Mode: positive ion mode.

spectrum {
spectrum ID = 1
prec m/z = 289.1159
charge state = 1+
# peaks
70.0655 | 19 C4H8N+
72.0812 | 65 C4H10N+
84.0810 | 25 C5H10N+
86.0967 | 37 C5H12N+
120.0810 | 9 C8H10N+
129.1024 | 19 C6H13N2O+
132.1020 | 8 C6H14NO2+
143.1184 | 6 C7H15N2O+
157.0975 | 9 C7H13N2O2+
175.1196 | 7
189.1231 | 9
202.0843 | 6 C10H13NNaO2+
259.1053 | 8 C12H16N2NaO3+
289.1160 | 100 C13H18N2NaO4+ precursor
}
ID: C13H18N2NaO4+; most likely C13H18N2O4 as [M+Na]+. No structure assigned. RT = 2.2 min.
Candidates for C13H18N2O4 [M+Na]+, with the chance of each: COC(=O)C(Cc1ccccc1)NC(=O)C(N)CO (in silico) (0.14); something else (0.86)

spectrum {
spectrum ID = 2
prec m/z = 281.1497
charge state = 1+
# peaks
56.0501 | 6 C3H6N+
58.0657 | 5 C3H8N+
70.0655 | 5 C4H8N+
72.0812 | 5 C4H10N+
74.0604 | 44 C3H8NO+
84.0447 | 8 C4H6NO+
86.0967 | 10 C5H12N+
120.0810 | 90 C8H10N+
121.0844 | 8
136.0760 | 5 C8H10NO+
163.0757 | 4 C10H11O2+
180.1022 | 100 C10H14NO2+
221.1289 | 13 C12H17N2O2+
281.1503 | 6 C14H21N2O4+ precursor
}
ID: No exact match. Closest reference: H-Thr-Phe-OH, CC(O)C(N)C(=O)NC(Cc1ccccc1)C(=O)O ([M+H]+ 267.1339), shifted by +14.0157 (+CH2). Ion C14H21N2O4+, neutral C14H20N2O4. Suggests one more CH2 (methylated form or homolog). The scaffold is a hypothesis. RT = 2.5 min

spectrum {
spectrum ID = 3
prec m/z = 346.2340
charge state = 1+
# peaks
70.0655 | 7 C4H8N+
72.0812 | 100 C4H10N+
74.0604 | 22 C3H8NO+
86.0966 | 63 C5H12N+
128.1072 | 38 C7H14NO+
138.0918 | 7 C8H12NO+
146.1178 | 86 C7H16NO2+
155.1183 | 6 C8H15N2O+
173.1288 | 63 C8H17N2O2+
187.1445 | 9 C9H19N2O2+
197.1286 | 6 C10H17N2O2+
201.1237 | 42 C9H17N2O3+
229.1553 | 6 C11H21N2O3+
247.1656 | 34 C11H23N2O4+
}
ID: C16H32N3O5+; most likely C16H31N3O5 as [M+H]+. No structure assigned. RT = 2.9 min

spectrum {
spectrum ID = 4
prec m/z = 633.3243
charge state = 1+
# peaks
70.0655 | 50 C4H8N+
72.0812 | 19 C4H10N+
84.0447 | 13 C4H6NO+
84.0810 | 18 C5H10N+
86.0966 | 74 C5H12N+
116.0707 | 24 C5H10NO2+
120.0810 | 100 C8H10N+
129.1024 | 23 C6H13N2O+
157.1339 | 25 C8H17N2O+
177.1025 | 48 C10H13N2O+
185.1288 | 33 C9H17N2O2+
205.0976 | 20 C11H13N2O2+
227.1031 | 35 C10H15N2O4+
242.1503 | 25 C11H20N3O3+
}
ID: C30H45N6O9+; most likely C30H44N6O9 as [M+H]+. No structure assigned. Class: Polypeptides. RT = 3.0 min.
Candidates for C30H44N6O9 [M+H]+, with the chance of each: CC(C)CC(N)C(=O)NC(C)C(=O)NCC(=O)NC(Cc1ccccc1)C(=O)NC(CCC(=O)O)C(=O)N1CCCC1C(=O)O (in silico) (0.11); something else (0.89)

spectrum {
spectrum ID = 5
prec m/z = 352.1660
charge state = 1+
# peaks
70.0655 | 8
72.0811 | 5
86.0966 | 9
89.0599 | 4
120.0810 | 19 C8H10N+ phenylalanine immonium
130.0653 | 33 C9H8N+ indolylmethyl (quinolinium)
132.0811 | 25 C9H10N+ (piece *Cc1c[nH]c2ccccc12)
144.0810 | 44 C10H10N+
146.0603 | 10 C9H8NO+
159.0920 | 100 C10H11N2+ tryptophan immonium
160.0955 | 6
170.0603 | 21 C11H8NO+
335.1395 | 36 C20H19N2O3+
336.1423 | 4
}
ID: C20H21N3O3, seen as [M+H]+. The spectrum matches Trp-Phe, NC(Cc1c[nH]c2ccccc12)C(=O)NC(Cc1ccccc1)C(=O)O (MSI level 2). Isomers are not excluded. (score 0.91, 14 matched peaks). RT = 3.1 min

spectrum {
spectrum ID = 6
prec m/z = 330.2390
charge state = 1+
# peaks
69.0703 | 3
70.0656 | 3
86.0967 | 100 C5H12N+
146.1178 | 56 C7H16NO2+
157.1339 | 56 C8H17N2O+
158.1375 | 2
185.1288 | 22 C9H17N2O2+
217.1552 | 15 C10H21N2O3+
}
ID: C16H32N3O4+; most likely C16H31N3O4 as [M+H]+. No structure assigned. Class: Polypeptides. RT = 3.2 min

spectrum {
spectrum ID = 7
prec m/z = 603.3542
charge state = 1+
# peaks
70.0655 | 100 C4H8N+
72.0812 | 17 C4H10N+
84.0810 | 11 C5H10N+
86.0966 | 45 C5H12N+
110.0714 | 7 C5H8N3+
120.0810 | 15 C8H10N+
129.1025 | 13 C6H13N2O+
136.0761 | 9 C8H10NO+
183.1496 | 11 C10H19N2O+
211.1444 | 8 C11H19N2O2+
217.1339 | 25 C13H17N2O+
245.1288 | 16 C14H17N2O2+
280.1290 | 7 C13H18N3O4+
377.1827 | 18 C18H25N4O5+
}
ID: C30H47N6O7+; most likely C30H46N6O7 as [M+H]+. No structure assigned. RT = 3.3 min

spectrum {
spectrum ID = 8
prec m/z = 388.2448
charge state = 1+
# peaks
70.0656 | 6 C4H8N+
72.0812 | 4
84.0447 | 5 C4H6NO+
84.0809 | 3
86.0966 | 100 C5H12N+
102.0552 | 7 C4H8NO2+
120.0813 | 3
129.1022 | 3
146.1178 | 24 C7H16NO2+
197.1287 | 15 C10H17N2O2+
215.1396 | 31 C10H19N2O3+
225.1241 | 4
243.1343 | 20 C11H19N2O4+
257.1498 | 12 C12H21N2O4+
}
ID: C18H34N3O6+; most likely C18H33N3O6 as [M+H]+. No structure assigned. Class: Polypeptides. RT = 3.3 min

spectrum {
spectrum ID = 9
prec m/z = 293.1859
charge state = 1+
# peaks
86.0966 | 22 C5H12N+
120.0810 | 100 C8H10N+
121.0845 | 4
146.1178 | 31 C7H16NO2+
233.1653 | 3
293.1862 | 3 C16H25N2O3+ precursor
}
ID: C16H25N2O3+; most likely C16H24N2O3 as [M+H]+. No structure assigned. RT = 3.3 min.
Candidates for C16H24N2O3 [M+H]+, with the chance of each: COC(=O)C(CC(C)C)NC(=O)C(N)Cc1ccccc1 (0.46); COC(=O)C(Cc1ccccc1)NC(=O)C(N)CC(C)C (0.07); CCC(C)C(NC(=O)C(N)Cc1ccccc1)C(=O)OC (in silico) (0.03); something else (0.44)

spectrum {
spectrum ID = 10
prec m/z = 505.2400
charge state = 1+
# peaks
70.0656 | 100 C4H8N+
72.0812 | 39 C4H10N+
84.0446 | 11 C4H6NO+
84.0811 | 22 C5H10N+
86.0967 | 70 C5H12N+
110.0714 | 16 C5H8N3+
120.0810 | 45 C8H10N+
129.1026 | 18 C6H13N2O+
147.0767 | 6 C5H11N2O3+
217.1341 | 25 C13H17N2O+
244.0932 | 10 C9H14N3O5+
245.1292 | 10 C14H17N2O2+
261.1195 | 11 C9H17N4O5+
359.1723 | 6 C18H23N4O4+
}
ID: C23H33N6O7+; most likely C23H32N6O7 as [M+H]+. No structure assigned. Class: Polypeptides. RT = 3.4 min.
Candidates for C23H32N6O7 [M+H]+, with the chance of each: NC(=O)CCC(NC(=O)C(CC(N)=O)NC(=O)C(Cc1ccccc1)NC(=O)C1CCCN1)C(=O)O (in silico) (0.22); something else (0.78)

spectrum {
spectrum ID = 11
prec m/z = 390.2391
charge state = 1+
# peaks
70.0656 | 100 C4H8N+
71.0689 | 2
72.0813 | 7 C4H10N+
86.0966 | 19 C5H12N+
98.0603 | 3
120.0808 | 8 C8H10N+
134.0815 | 2
136.0762 | 3
180.1023 | 18 C10H14NO2+
183.1496 | 17 C10H19N2O+
211.1443 | 9 C11H19N2O2+
277.1548 | 58 C15H21N2O3+
278.1576 | 3
390.2401 | 7 C21H32N3O4+ precursor
}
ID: C21H32N3O4+; most likely C21H31N3O4 as [M+H]+. No structure assigned. RT = 3.5 min.
Candidates for C21H31N3O4 [M+H]+, with the chance of each: COC(=O)C(Cc1ccccc1)NC(=O)C1CCCN1C(=O)C(N)CC(C)C (in silico) (0.20); something else (0.80)

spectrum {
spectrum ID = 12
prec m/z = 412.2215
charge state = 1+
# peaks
70.0654 | 15 C4H8N+
72.0811 | 10 C4H10N+
84.0446 | 3 C4H6NO+
84.0810 | 7 C5H10N+
86.0967 | 19 C5H12N+
104.0531 | 2
110.0714 | 6 C5H8N3+
116.0712 | 2 C5H10NO2+
120.0808 | 17 C8H10N+
129.1022 | 7 C6H13N2O+
132.0814 | 2 C9H10N+
177.0553 | 3 C10H9O3+
299.1368 | 2 C15H20N2NaO3+
412.2219 | 100 C21H31N3NaO4+ precursor
}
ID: C21H31N3NaO4+; most likely C21H31N3O4 as [M+Na]+. No structure assigned. Another ion of the same compound would help confirm this. RT = 3.5 min

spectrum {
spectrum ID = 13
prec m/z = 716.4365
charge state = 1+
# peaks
70.0656 | 100 C4H8N+
72.0812 | 47 C4H10N+
84.0446 | 11 C4H6NO+
84.0811 | 17 C5H10N+
86.0967 | 68 C5H12N+
110.0716 | 13 C5H8N3+
120.0809 | 23 C8H10N+
129.1023 | 20 C6H13N2O+
147.0766 | 25 C5H11N2O3+
217.1341 | 53 C13H17N2O+
245.1288 | 49 C14H17N2O2+
246.1466 | 20 C11H16N7+
344.1982 | 13 C19H26N3O3+
490.2653 | 19 C24H36N5O6+
}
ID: C36H58N7O8+; most likely C36H57N7O8 as [M+H]+. No structure assigned. RT = 3.5 min

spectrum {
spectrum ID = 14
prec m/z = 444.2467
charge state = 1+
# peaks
70.0655 | 25 C4H8N+
72.0812 | 24 C4H10N+
84.0447 | 3 C4H6NO+
84.0809 | 12 C5H10N+
86.0966 | 40 C5H12N+
110.0714 | 13 C5H8N3+
116.0706 | 3 C5H10NO2+
120.0811 | 9 C8H10N+
129.1025 | 18 C6H13N2O+
136.0759 | 7 C8H10NO+
145.0284 | 3 C9H5O2+
177.0549 | 15 C10H9O3+
267.1703 | 3 C14H23N2O3+
444.2475 | 100 C22H35N3NaO5+ precursor
}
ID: C22H35N3NaO5+; most likely C22H35N3O5 as [M+Na]+. No structure assigned. Another ion of the same compound would help confirm this. RT = 3.6 min

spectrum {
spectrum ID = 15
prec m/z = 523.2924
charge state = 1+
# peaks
70.0656 | 100 C4H8N+
72.0812 | 13 C4H10N+
74.0605 | 3
84.0446 | 3
84.0810 | 9 C5H10N+
86.0966 | 28 C5H12N+
110.0714 | 4 C5H8N3+
120.0810 | 22 C8H10N+
129.1024 | 9 C6H13N2O+
136.0760 | 3
233.1653 | 8 C14H21N2O+
261.1604 | 2
263.1393 | 67 C14H19N2O3+
264.1427 | 4
}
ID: Ion formula C29H39N4O5+; adduct and structure open. RT = 3.7 min

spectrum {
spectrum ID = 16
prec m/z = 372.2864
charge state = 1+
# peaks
69.0704 | 2
70.0656 | 5 C4H8N+
86.0966 | 100 C5H12N+
130.0656 | 2
146.1178 | 14 C7H16NO2+
199.1808 | 42 C11H23N2O+
227.1761 | 12 C12H23N2O2+
259.2025 | 3
}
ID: C19H38N3O4+; most likely C19H37N3O4 as [M+H]+. No structure assigned. RT = 3.7 min

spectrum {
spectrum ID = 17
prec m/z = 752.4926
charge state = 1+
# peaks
70.0655 | 100 C4H8N+
72.0812 | 23 C4H10N+
84.0810 | 13 C5H10N+
86.0966 | 74 C5H12N+
129.1024 | 13 C6H13N2O+
157.0973 | 11 C7H13N2O2+
183.1496 | 26 C10H19N2O+
185.0925 | 9 C8H13N2O3+
211.1444 | 22 C11H19N2O2+
229.1550 | 40 C11H21N2O3+
280.1658 | 11 C14H22N3O3+
298.1761 | 28 C14H24N3O4+
316.1870 | 10 C14H26N3O5+
526.3237 | 10 C25H44N5O7+
}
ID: C37H66N7O9+; most likely C37H65N7O9 as [M+H]+. No structure assigned. RT = 3.7 min

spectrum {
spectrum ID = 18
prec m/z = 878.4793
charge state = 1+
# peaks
70.0655 | 100 C4H8N+
72.0812 | 16 C4H10N+
84.0447 | 10 C4H6NO+
84.0813 | 15 C5H10N+
86.0966 | 28 C5H12N+
101.0710 | 8 C4H9N2O+
110.0716 | 9 C5H8N3+
120.0808 | 36 C8H10N+
129.1025 | 12 C6H13N2O+
132.0770 | 9 C4H10N3O2+
217.1342 | 27 C13H17N2O+
243.1094 | 12 C9H15N4O4+
245.1290 | 15 C14H17N2O2+
359.1743 | 10 C19H19N8+
}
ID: C44H64N9O10+; most likely C44H63N9O10 as [M+H]+. No structure assigned. RT = 3.7 min

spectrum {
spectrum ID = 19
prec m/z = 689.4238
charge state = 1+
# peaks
70.0656 | 97 C4H8N+
72.0812 | 66 C4H10N+
84.0445 | 12 C4H6NO+
84.0811 | 39 C5H10N+
86.0966 | 100 C5H12N+
110.0714 | 30 C5H8N3+
120.0808 | 27 C8H10N+
129.1024 | 43 C6H13N2O+
136.0762 | 22 C8H10NO+
159.0918 | 10 C10H11N2+
217.1342 | 11 C13H17N2O+
227.1761 | 9 C12H23N2O2+
245.1290 | 13 C14H17N2O2+
350.1720 | 12 C17H24N3O5+
}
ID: Ion formula C35H57N6O8+; adduct and structure open. RT = 3.8 min

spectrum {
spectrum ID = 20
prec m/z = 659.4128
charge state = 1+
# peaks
70.0655 | 100 C4H8N+
72.0811 | 33 C4H10N+
84.0447 | 13 C4H6NO+
84.0809 | 21 C5H10N+
86.0966 | 80 C5H12N+
110.0714 | 11 C5H8N3+
120.0811 | 26 C8H10N+
129.1025 | 17 C6H13N2O+
199.1806 | 19 C11H23N2O+
217.1339 | 30 C13H17N2O+
223.1081 | 13 C11H15N2O3+
227.1762 | 22 C12H23N2O2+
245.1293 | 14 C14H17N2O2+
320.1610 | 55 C16H22N3O4+
}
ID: C34H55N6O7+; most likely C34H54N6O7 as [M+H]+. No structure assigned. RT = 3.9 min

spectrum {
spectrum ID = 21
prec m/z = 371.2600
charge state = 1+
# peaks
81.0701 | 13 C6H9+
95.0855 | 12 C7H11+
105.0701 | 5 C8H9+
107.0859 | 6 C8H11+
123.1171 | 5 C9H15+
145.1015 | 6 C11H13+
157.1014 | 15 C12H13+
159.1175 | 14 C12H15+
211.1488 | 5 C16H19+
225.1642 | 7 C17H21+
335.2377 | 18 C24H31O+
353.2484 | 100 C24H33O2+
354.2508 | 7
371.2591 | 64 C24H35O3+ precursor
}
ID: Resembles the [M+H-H2O]+ spectrum of Hyodeoxycholic acid (CC(CCC(=O)O)C1CCC2C3CC(O)C4CC(O)CCC4(C)C3CCC12C, m/z 375.2894); the precursor differs by -H4. Ion formula C24H35O3+. Treat the relationship as a lead only. RT = 3.9 min

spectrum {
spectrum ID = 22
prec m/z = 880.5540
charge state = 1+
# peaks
70.0655 | 71 C4H8N+
72.0813 | 12 C4H10N+
84.0810 | 11 C5H10N+
86.0966 | 100 C5H12N+
129.1024 | 13 C6H13N2O+
183.1493 | 28 C10H19N2O+
185.0925 | 7 C8H13N2O3+
211.1445 | 17 C11H19N2O2+
229.1550 | 28 C11H21N2O3+
242.1502 | 18 C11H20N3O3+
280.1658 | 7 C14H22N3O3+
298.1772 | 14
316.1877 | 10
526.3239 | 9
}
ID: C42H74N9O11+; most likely C42H73N9O11 as [M+H]+. No structure assigned. RT = 3.9 min

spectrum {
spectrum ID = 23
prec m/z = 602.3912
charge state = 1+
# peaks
70.0655 | 100 C4H8N+
72.0811 | 14 C4H10N+
84.0447 | 3
84.0811 | 14 C5H10N+
86.0966 | 69 C5H12N+
110.0715 | 7 C5H8N3+
120.0812 | 6 C8H10N+
129.1023 | 14 C6H13N2O+
136.0760 | 4
199.1808 | 23 C11H23N2O+
227.1755 | 21 C12H23N2O2+
263.1393 | 76 C14H19N2O3+
264.1426 | 3
376.2258 | 3
}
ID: C32H52N5O6+; most likely C32H51N5O6 as [M+H]+. No structure assigned. RT = 4.0 min

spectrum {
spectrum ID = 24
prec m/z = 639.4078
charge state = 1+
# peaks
70.0656 | 100 C4H8N+
72.0812 | 25 C4H10N+
84.0811 | 18 C5H10N+
86.0966 | 61 C5H12N+
110.0715 | 9 C5H8N3+
120.0810 | 13 C8H10N+
129.1025 | 22 C6H13N2O+
136.0760 | 9 C8H10NO+
159.0922 | 6 C10H11N2+
183.1497 | 25 C10H19N2O+
211.1444 | 22 C11H19N2O2+
229.1551 | 30 C11H21N2O3+
298.1751 | 10
411.2623 | 8
}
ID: C31H55N6O8+; most likely C31H54N6O8 as [M+H]+. No structure assigned. RT = 4.0 min

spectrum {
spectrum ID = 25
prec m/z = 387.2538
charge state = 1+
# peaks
70.9809 | 4
109.0764 | 4
109.1009 | 5 C8H13+
116.0352 | 5
119.0862 | 4 C9H11+
153.8782 | 5
333.2214 | 24 C24H29O+
351.2328 | 47 C24H31O2+
360.2307 | 5 C22H32O4+•
369.2434 | 46 C24H33O3+
387.2537 | 100 C24H35O4+ precursor
}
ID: Ion formula C24H35O4+; adduct and structure open. RT = 4.3 min

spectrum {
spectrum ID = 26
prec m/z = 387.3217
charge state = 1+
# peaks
70.0656 | 32 C4H8N+
115.0868 | 100 C5H11N2O+
116.0708 | 12 C5H10NO2+
116.0905 | 2
133.0977 | 2 C5H13N2O2+
141.0661 | 2
351.3021 | 8 C21H39N2O2+
369.3125 | 7 C21H41N2O3+
387.3217 | 3 C21H43N2O4+ precursor
}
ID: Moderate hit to 3-hydroxyhexadecanoyl ornithine, CCCCCCCCCCCCCC(O)CC(=O)NC(CCCN)C(=O)O; C21H42N2O4 as [M+H]+. The formula is firmer than the structure. Could also be (3-hydroxypentadecanoyl)lysine. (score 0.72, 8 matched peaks). RT = 5.3 min

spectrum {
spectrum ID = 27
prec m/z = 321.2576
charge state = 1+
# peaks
81.0701 | 4 C6H9+
95.0858 | 3 C7H11+
105.0699 | 5 C8H9+
157.1008 | 3 C12H13+
159.1168 | 5 C12H15+
173.1334 | 3 C13H17+
211.1487 | 17 C16H19+
225.1643 | 3 C17H21+
265.1953 | 12 C20H25+
321.2583 | 100 C24H33+ precursor
}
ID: Best ion formula, uncertain: C24H33+. RT = 5.7 min

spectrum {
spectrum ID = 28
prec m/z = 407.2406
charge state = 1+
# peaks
91.8967 | 4
104.1071 | 5
269.1375 | 5 C12H22NaO5+
324.3433 | 4
333.1512 | 27
389.2307 | 57 C21H34NaO5+
407.2409 | 100 C21H36NaO6+ precursor
}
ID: C21H36NaO6+; most likely C21H36O6 as [M+Na]+. No structure assigned. RT = 5.9 min

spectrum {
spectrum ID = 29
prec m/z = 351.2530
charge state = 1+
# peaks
67.0547 | 25 C5H7+
71.0859 | 49 C5H11+
79.0545 | 25 C6H7+
81.0702 | 41 C6H9+
93.0700 | 48 C7H9+
95.0857 | 32 C7H11+
99.0807 | 42 C6H11O+
107.0857 | 27 C8H11+
121.1014 | 29 C9H13+
135.1171 | 33 C10H15+
151.1121 | 21 C10H15O+
179.1433 | 100 C12H19O+
277.2168 | 34 C18H29O2+
351.2532 | 30 C21H35O4+ precursor
}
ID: Ion formula C21H35O4+; adduct and structure open. RT = 6.0 min

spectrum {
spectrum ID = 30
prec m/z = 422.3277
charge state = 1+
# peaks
60.0813 | 20 C3H10N+
67.0547 | 17 C5H7+
69.0701 | 2
81.0701 | 22 C6H9+
85.0287 | 100 C4H5O2+
95.0856 | 23 C7H11+
109.1012 | 13 C8H13+
121.1016 | 2
123.1171 | 4
144.1024 | 3
422.3272 | 55 C25H44NO4+ precursor
}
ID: Ion formula C25H44NO4+; adduct and structure open. RT = 6.0 min

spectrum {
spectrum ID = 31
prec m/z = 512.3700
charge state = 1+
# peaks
60.0813 | 4
86.0967 | 13 C5H12N+
102.0551 | 4 C4H8NO2+
104.1071 | 100 C5H14NO+
105.1102 | 3
124.9999 | 9 C2H6O4P+
181.0263 | 5 C5H10O5P+
184.0736 | 17 C5H15NO4P+
240.1006 | 3
258.1104 | 33 C8H21NO6P+
480.3456 | 12 C24H51NO6P+
}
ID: C25H55NO7P+; most likely C25H54NO7P as [M+H]+. No structure assigned. Class: Glycerophospholipids. RT = 6.3 min.
Candidates for C25H54NO7P [M+H]+, with the chance of each: 1-O-(2-methoxyhexadecyl)-glycerol-3-phosphocholine, CCCCCCCCCCCCCCC(COCC(O)COP(=O)([O-])OCC[N+](C)(C)C)OC (0.23); CCCCCCCCCCCCCCCC(OC)OCC(O)COP(=O)([O-])OCC[N+](C)(C)C (in silico) (0.13); something else (0.64)

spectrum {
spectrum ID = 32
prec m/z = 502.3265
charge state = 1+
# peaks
86.0966 | 21 C5H12N+
104.1071 | 100 C5H14NO+
105.1104 | 2
146.9819 | 4
443.2540 | 55 C21H41NaO6P+
444.2574 | 6
502.3279 | 10 C24H50NNaO6P+ precursor
}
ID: Ion formula C24H50NNaO6P+; adduct and structure open. RT = 6.5 min

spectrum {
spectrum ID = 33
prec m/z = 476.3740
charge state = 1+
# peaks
57.0703 | 7 C4H9+
60.0813 | 15 C3H10N+
67.0547 | 10 C5H7+
69.0704 | 7 C5H9+
79.0547 | 10 C6H7+
79.9866 | 6
83.0858 | 8 C6H11+
85.0287 | 100 C4H5O2+
95.0856 | 11 C7H11+
121.1011 | 9 C9H13+
133.1013 | 7 C10H13+
230.9592 | 7
356.9495 | 8
476.3756 | 49 C29H50NO4+ precursor
}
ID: Ion formula C29H50NO4+; adduct and structure open. RT = 6.7 min

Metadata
Sample origin: Mus musculus
Acquired on: Q Exactive
Extract: methanol-water (1:1)
Method: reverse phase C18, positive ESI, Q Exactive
Material: stomach
Data set: ABX 3D Mouse Plates 1-16
Tags: 3DMouse
Accession: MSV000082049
